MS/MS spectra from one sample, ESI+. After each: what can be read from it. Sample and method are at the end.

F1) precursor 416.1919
189.0759/1.000 "C8H13O5+"
97.0285/0.188 "C5H5O2+"
381.1541/0.170 "C19H25O8+ loss of H2O + NH3"
363.1435/0.121 "C19H23O7+ loss of 2 H2O + NH3"
349.1277/0.120 "C18H21O7+ loss of CH9NO2"
303.1227/0.118 "C17H19O5+ loss of C2H11NO4"
321.1332/0.114 "C17H21O6+ loss of C2H9NO3"
335.1488/0.090 "C18H23O6+ loss of CH7NO3"
129.0547/0.088 "C6H9O3+"
331.1172/0.080 "C18H19O6+ loss of CH11NO3"
275.1276/0.080 "C16H19O4+ loss of C3H11NO5"
367.1385/0.079 "C18H23O8+ loss of CH7NO"
289.1071/0.078 "C16H17O5+ loss of C3H13NO4"
243.1022/0.072
317.1383/0.072 "C18H21O5+ loss of CH9NO4"
285.1121/0.070 "C17H17O4+ loss of C2H13NO5"
353.1591/0.070 "C18H25O7+ loss of CH5NO2"
257.1172/0.067 "C16H17O3+ loss of C3H13NO6"
321.0964/0.066 "C16H17O7+ loss of C3H13NO2"
381.1159/0.063
335.1118/0.062
261.1123/0.062
399.1689/0.059
307.1176/0.058 "C16H19O6+ loss of C3H11NO3"
271.0966/0.057 "C16H15O4+ loss of C3H15NO5"
215.1071/0.057 "C14H15O2+"
247.0965/0.057
275.0916/0.056
111.0441/0.056 "C6H7O2+"
173.0963/0.051 "C12H13O+"
201.0912/0.051 "C13H13O2+"
289.1432/0.050 "C17H21O4+ loss of C2H9NO5"
339.1436/0.049 "C17H23O7+ loss of C2H7NO2"
233.1173/0.048 "C14H17O3+ loss of C5H13NO6"
229.1226/0.046
123.0442/0.045 "C7H7O2+"
ID: C19H30NO9+; most likely C19H26O9 as [M+NH4]+. No structure assigned. (p = 0.86). Observed at 332 s.

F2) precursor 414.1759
379.1387/1.000 "C19H23O8+ loss of H2O + NH3"
99.0441/0.728 "C5H7O2+"
117.0547/0.679 "C5H9O3+"
319.1180/0.615 "C17H19O6+ loss of C2H9NO3"
397.1497/0.614 "C19H25O9+ loss of NH3"
379.1768/0.581
333.1335/0.575 "C18H21O6+ loss of CH7NO3"
361.1277/0.543 "C19H21O7+ loss of 2 H2O + NH3"
361.1656/0.534
365.1236/0.515 "C18H21O8+ loss of CH7NO"
347.1127/0.499 "C18H19O7+ loss of CH9NO2"
301.1074/0.488 "C17H17O5+ loss of C2H11NO4"
273.1125/0.476 "C16H17O4+ loss of C3H11NO5"
351.1443/0.454 "C18H23O7+ loss of CH5NO2"
301.1438/0.432 "C18H21O4+ loss of CH7NO5"
315.1595/0.377
287.1281/0.361 "C17H19O4+ loss of C2H9NO5"
333.1703/0.351
315.1229/0.346 "C18H19O5+ loss of CH9NO4"
259.0970/0.332
337.1284/0.322 "C17H21O7+ loss of C2H7NO2"
291.1231/0.320 "C16H19O5+ loss of C3H9NO4"
231.1019/0.305 "C14H15O3+ loss of C5H13NO6"
255.1020/0.297 "C16H15O3+ loss of C3H13NO6"
245.1174/0.286 "C15H17O3+ loss of C4H11NO6"
319.1544/0.281 "C18H23O5+ loss of CH5NO4"
347.1499/0.277
215.1070/0.274 "C14H15O2+ loss of C5H13NO7"
213.0917/0.270 "C14H13O2+"
305.1390/0.267 "C17H21O5+ loss of C2H7NO4"
229.1224/0.264 "C15H17O2+ loss of C4H11NO7"
87.0442/0.263 "C4H7O2+"
343.1544/0.254
227.1069/0.252 "C15H15O2+ loss of C4H13NO7"
329.1022/0.251 "C18H17O6+ loss of CH11NO3"
241.1234/0.251 "C16H17O2+ loss of C3H11NO7"
ID: C19H28NO9+; most likely C19H24O9 as [M+NH4]+. No structure assigned. (p = 0.99). Observed at 332 s.

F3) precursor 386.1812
351.1443/1.000 "C18H23O7+ loss of H2O + NH3"
291.1232/0.526 "C16H19O5+ loss of C2H9NO3"
305.1389/0.500 "C17H21O5+ loss of CH7NO3"
333.1335/0.491 "C18H21O6+ loss of 2 H2O + NH3"
273.1125/0.474 "C16H17O4+ loss of C2H11NO4"
369.1550/0.450 "C18H25O8+ loss of NH3"
319.1180/0.399 "C17H19O6+ loss of CH9NO2"
323.1496/0.384 "C17H23O6+ loss of CH5NO2"
245.1177/0.377 "C15H17O3+ loss of C3H11NO5"
337.1288/0.373 "C17H21O7+ loss of CH7NO"
231.1020/0.306
287.1281/0.287 "C17H19O4+ loss of CH9NO4"
333.1703/0.262
301.1075/0.254 "C17H17O5+ loss of CH11NO3"
259.0972/0.242 "C15H15O4+ loss of C3H13NO4"
203.1070/0.235 "C13H15O2+ loss of C5H13NO6"
259.1333/0.229 "C16H19O3+ loss of C2H9NO5"
351.1814/0.220
277.1075/0.209 "C15H17O5+ loss of C3H11NO3"
277.1437/0.208 "C16H21O4+ loss of C2H7NO4"
263.1281/0.207 "C15H19O4+ loss of C3H9NO4"
227.1075/0.202 "C15H15O2+ loss of C3H13NO6"
309.1338/0.201 "C16H21O6+ loss of C2H7NO2"
217.1224/0.194 "C14H17O2+ loss of C4H11NO6"
213.0915/0.193
190.1592/0.174 "C13H20N+ loss of C5H8O8"
249.1124/0.169 "C14H17O4+ loss of C4H11NO4"
217.0865/0.168
323.1128/0.168 "C16H19O7+ loss of C2H9NO"
351.1071/0.165
187.1117/0.164 "C13H15O+ loss of C5H13NO7"
229.1226/0.164 "C15H17O2+ loss of C3H11NO6"
189.0912/0.160 "C12H13O2+ loss of C6H15NO6"
315.1228/0.156 "C18H19O5+ loss of H9NO3"
219.1019/0.151 "C13H15O3+ loss of C5H13NO5"
173.0962/0.149 "C12H13O+"
ID: C18H28NO8+; most likely C18H24O8 as [M+NH4]+. No structure assigned. (p = 0.97). Observed at 336 s.

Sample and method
MS platform: Q Exactive
Preparation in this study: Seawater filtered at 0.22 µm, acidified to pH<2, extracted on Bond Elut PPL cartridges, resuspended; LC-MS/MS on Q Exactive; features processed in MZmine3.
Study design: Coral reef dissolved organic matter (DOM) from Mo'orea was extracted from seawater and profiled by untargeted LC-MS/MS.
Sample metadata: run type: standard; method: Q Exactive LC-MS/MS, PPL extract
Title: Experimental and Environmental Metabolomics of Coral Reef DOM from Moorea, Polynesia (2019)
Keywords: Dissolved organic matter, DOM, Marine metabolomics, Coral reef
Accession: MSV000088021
